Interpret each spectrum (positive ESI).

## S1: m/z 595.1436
87.0408 120
89.0586 274 C4H9O2+
102.0663 131
124.0761 134
133.0848 217
149.0238 380 C8H5O3+
193.0494 999 C10H9O4+
237.0819 188
238.0747 159
341.0639 125 C18H13O7+
359.0815 131
385.0916 356 C20H17O8+
386.0956 204
423.1706 143
430.1201 129 C29H18O4+•
577.1380 335
578.1343 125
592.3776 281
The ion is C30H27O13+. Estimated probability 0.92. RT = 5.2 min.
Ranked candidates for C30H26O13 [M+H]+: 0.32 O=C(O)c1ccc(C(=O)OCCOC(=O)c2ccc(C(=O)OCCOC(=O)c3ccc(C(=O)OCCO)cc3)cc2)cc1; 0.07 O=C(O)c1ccc(C(=O)OCCOCCOCCOC(=O)c2ccc(C(=O)OC(=O)c3cccc(C(=O)O)c3)cc2)cc1; 0.61 other

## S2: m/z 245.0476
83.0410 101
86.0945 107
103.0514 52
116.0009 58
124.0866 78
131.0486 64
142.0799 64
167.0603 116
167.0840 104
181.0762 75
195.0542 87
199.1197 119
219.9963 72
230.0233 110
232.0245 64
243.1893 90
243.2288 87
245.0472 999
No confident match or formula. RT = 2.7 min

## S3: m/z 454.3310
95.0856 93 C7H11+
98.9876 102
120.0808 999 C8H10N+
121.0850 235
121.9617 105
137.1311 102 C10H17+
144.0734 93
149.1337 113
166.0853 773 C9H12NO2+
167.0878 164
173.1356 136
187.0460 93
189.1595 133
235.1246 99
351.2013 136
352.2016 82
452.2825 190
452.7859 150
C29H44NO3+; most likely C29H43NO3 as [M+H]+. No structure assigned. Estimated probability 0.95. RT = 7.5 min

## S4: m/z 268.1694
145.0518 19 C9H7NO+•
156.0793 7
158.0595 12 C10H8NO+
159.0668 58 C10H9NO+•
160.0723 19
167.0701 11
172.0744 13 C11H10NO+ (C7H12 lost)
183.0674 69 C12H9NO+•
184.0751 38 C12H10NO+ (C6H12 lost)
185.0806 12
196.0750 53 C13H10NO+ (C5H12 lost)
197.0795 19
198.0883 14
210.0910 157 C14H12NO+ (C4H10 lost)
211.0983 66 C14H13NO+•
212.1035 13
225.1136 13
268.1696 999 precursor
C18H22NO+; most likely C18H21NO as [M+H]+. No structure assigned. Class: Quinolines and derivatives. Estimated probability 0.86. RT = 5.3 min.
Ranked candidates for C18H21NO [M+H]+: 0.11 CCCCCC=CC=Cc1cc(=O)c2ccccc2[nH]1 (in silico); 0.05 CCCCC=C1CC1c1[nH]c2ccccc2c(=O)c1C; 0.84 other

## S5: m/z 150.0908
91.0497 22
107.0848 552 C8H11+ (HNCO lost)
108.0886 62
118.0081 26
122.0034 30
133.0640 164 C9H9O+ (NH3 lost)
150.0907 999 precursor
The ion is C9H12NO+. Class: Benzene and substituted derivatives. Estimated probability 1.00. RT = 3.4 min

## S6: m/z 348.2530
120.0797 759 C8H10N+
121.0842 80
166.0854 999 C9H12NO2+
167.0890 84
183.1758 40
302.2469 44 C20H32NO+ (CH2O2 lost)
348.2529 128 precursor
N-Dodecanoylphenylalanine, C21H33NO3, [M+H]+, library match (level 2). SMILES C(Cc1ccccc1)(NC(=O)CCCCCCCCCCC)C(=O)O Branching and double-bond position are not determined by this spectrum. RT = 6.4 min

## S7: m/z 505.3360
97.0640 35 C6H9O+
135.1164 240 C10H15+
153.1270 774 C10H17O+
154.1303 90
171.1372 999 C10H19O2+
172.1414 133
189.1480 422 C10H21O3+
190.1520 43
341.2674 102 C20H37O4+
359.2777 227 C20H39O5+
[M+H]+ of C26H48O9. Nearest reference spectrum Rha-C10-C10, C1(O)C(C)OC(OC(CCCCCCC)CC(=O)OC(CCCCCCC)CC(=O)O)C(O)C1O; the fit is partial, so an isomer is as likely. RT = 6.4 min

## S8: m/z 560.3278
87.0412 49
89.0599 212 C4H9O2+
111.0454 96
125.0594 56 C7H9O2+
133.0866 252
134.0856 31
155.0695 101 C8H11O3+
177.1108 67
349.1894 48
499.2801 46
543.3024 999 C24H47O13+ (NH3 lost)
544.3076 238
545.3073 73
560.3289 642 precursor
C24H50NO13+; most likely C24H46O13 as [M+NH4]+. No structure assigned. Estimated probability 0.94. RT = 3.0 min

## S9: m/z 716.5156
85.0999 32
89.0591 117 C4H9O2+
99.1163 42 C7H15+
103.0382 231 C4H7O3+
117.0897 35 C6H13O2+
131.0677 48
133.0869 86
147.0682 32
177.1110 43
191.0918 26 C8H15O5+
227.2288 26
235.1148 28
255.2287 32
663.4677 276 C35H67O11+ (2 H2O + NH3 lost)
664.4744 39
699.4891 54 C35H71O13+ (NH3 lost)
700.4841 37 C34H70NO13+ (CH4 lost)
716.5164 999 precursor
C35H74NO13+; most likely C35H70O13 as [M+NH4]+. No structure assigned. Class: Carboxylic acids and derivatives. Estimated probability 0.93. RT = 6.9 min.
Ranked candidates for C35H70O13 [M+NH4]+: 0.49 CCCCCCCCCCCCCOCCOCCOCCOCCOCCOCCOCCOCCOCCOCCOCC(=O)O; 0.51 other

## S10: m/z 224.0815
179.0598 385 C12H7N2+ (CH3NO lost)
180.0633 63
207.0549 999 C13H7N2O+ (NH3 lost)
208.0582 118
224.0815 776 precursor
[M+H]+ of C13H9N3O: phenazine-1-carboxamide, NC(=O)c1cccc2nc3ccccc3nc12. Estimated probability 0.91. RT = 3.8 min.
Ranked candidates for C13H9N3O [M+H]+: 0.91 phenazine-1-carboxamide, NC(=O)c1cccc2nc3ccccc3nc12; 0.09 other

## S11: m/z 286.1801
146.0592 14 C9H8NO+
158.0586 47 C10H8NO+
159.0662 33
160.0758 29 C10H10NO+
162.0528 25
170.0655 13
172.0759 17 C11H10NO+
173.0848 14
174.0544 21 C10H8NO2+
175.0651 21
183.0688 17
184.0748 113 C12H10NO+
185.0822 43 C12H11NO+•
198.0910 110 C13H12NO+ (C5H12O lost)
212.1100 20
226.1229 14 C15H16NO+ (C3H8O lost)
240.1387 14 C16H18NO+ (C2H6O lost)
286.1794 999 precursor
C18H23NO2, [M+H]+: CCCCCC=CCc1c(C)c(O)c2ccccc2[n+]1[O-] or an isomer (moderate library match). RT = 5.4 min

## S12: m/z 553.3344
133.0864 11
139.1145 9
169.0414 16
187.0590 10 C8H11O5+
211.1295 99 C10H20NaO3+
212.1390 11
231.2101 22 C17H27+
357.1442 8
357.1865 79 C16H30NaO7+
358.1942 14
407.2790 126 C24H39O5+
408.2854 22
409.2831 9
423.0848 9
493.2758 24 C25H42NaO8+ (C3H8O lost)
539.4214 8
551.3248 22
553.3339 999 precursor
C28H50NaO9+; most likely C28H50O9 as [M+Na]+. No structure assigned. Estimated probability 0.94. RT = 6.7 min.
Ranked candidates for C28H50O9 [M+Na]+: 0.12 CCCCCCC=CCC(CC(=O)OC(CCCCCCC)CC(=O)O)OC1OC(C)C(O)C(O)C1O; 0.11 CCCCCCCC=CC(CC(=O)O)OC(=O)CC(CCCCCCC)OC1OC(C)C(O)C(O)C1O (in silico); 0.77 other

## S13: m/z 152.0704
110.0598 875 C6H8NO+ (C2H2O lost)
110.0851 121
111.0580 145
128.9850 90
152.0711 999 precursor
C8H10NO2+; most likely C8H9NO2 as [M+H]+. No structure assigned. Estimated probability 0.96. RT = 2.5 min.
Ranked candidates for C8H9NO2 [M+H]+: 0.27 Acetaminophen, CC(=O)Nc1ccc(O)cc1; 0.73 other

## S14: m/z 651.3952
85.0277 89 C4H5O2+
111.0436 114 C6H7O2+
129.0542 155 C6H9O3+
135.1163 250 C10H15+
147.0645 183 C6H11O4+
153.0534 92 C8H9O3+
153.1269 680 C10H17O+
171.1371 999 C10H19O2+
172.1416 96
189.1479 405 C10H21O3+
239.0912 279 C12H15O5+
257.1018 140 C12H17O6+
275.1123 174 C12H19O7+
293.1229 650 C12H21O8+
294.1248 95
341.2701 137
359.2784 527 C20H39O5+
360.2812 98
C32H59O13+; most likely C32H58O13 as [M+H]+. No structure assigned. Estimated probability 0.99. RT = 6.1 min.
Ranked candidates for C32H58O13 [M+H]+: 0.49 Rha-Rha-C10-C10, CCCCCCCC(CC(=O)O)OC(=O)CC(CCCCCCC)OC1OC(C)C(O)C(O)C1OC1OC(C)C(O)C(O)C1O; 0.08 CCCCCCCC(CC(=O)O)OC(=O)CC(CCCCCCC)OC1OC(C)C(O)C(OC2OC(C)C(O)C(O)C2O)C1O; 0.43 other

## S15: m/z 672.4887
85.0996 33
89.0584 60 C4H9O2+
103.0381 156 C4H7O3+
103.0750 23 C5H11O2+
117.0911 42 C6H13O2+
121.0833 26
131.0704 41 C6H11O3+
133.0853 85
147.0636 51
163.0979 38 C10H13NO+•
177.1105 44
255.2308 61 C16H31O2+
473.2563 23 C20H41O12+
619.4385 162 C33H63O10+ (2 H2O + NH3 lost)
620.4357 39 C32H62NO10+ (CH8O2 lost)
655.4630 114 C33H67O12+ (NH3 lost)
656.4638 30
672.4908 999 precursor
The ion is C33H70NO12+. Estimated probability 0.98. RT = 6.9 min

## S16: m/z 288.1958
158.0591 16 C10H8NO+
159.0680 110 C10H9NO+•
160.0691 13
162.0547 24 C9H8NO2+
172.0732 36
175.0638 8
184.0760 5
186.0917 33 C12H12NO+
187.0948 10
214.1215 9 C14H16NO+ (C4H10O lost)
270.1832 7 C18H24NO+ (H2O lost)
288.1960 999 precursor
The ion is C18H26NO2+. Estimated probability 1.00. RT = 5.5 min

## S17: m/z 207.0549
170.0587 37
171.0570 53
179.0596 995 C12H7N2+ (CO lost)
180.0614 175
197.0694 58
207.0541 999 precursor
The ion is C13H7N2O+. Estimated probability 1.00. RT = 4.1 min

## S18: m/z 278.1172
167.0725 154 C12H9N+•
183.0677 149 C12H9NO+•
184.0751 999 C12H10NO+ (C6H6O lost)
185.0786 125
278.1169 540 precursor
Formula only (level 4): C18H15NO2, [M+H]+. RT = 2.8 min

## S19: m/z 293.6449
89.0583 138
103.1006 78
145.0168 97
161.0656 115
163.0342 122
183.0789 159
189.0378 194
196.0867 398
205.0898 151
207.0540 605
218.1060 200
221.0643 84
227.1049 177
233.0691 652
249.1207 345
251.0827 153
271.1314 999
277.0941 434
Unknown. RT = 3.1 min

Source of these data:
Organism or sample type: Homo sapiens
Mass spectrometer: maXis impact HD
Study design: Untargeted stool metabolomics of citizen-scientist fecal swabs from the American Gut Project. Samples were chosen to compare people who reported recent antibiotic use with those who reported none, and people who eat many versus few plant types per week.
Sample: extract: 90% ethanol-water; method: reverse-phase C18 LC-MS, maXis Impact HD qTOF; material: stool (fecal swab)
Data set: American Gut Phase 1 - Metabolomics
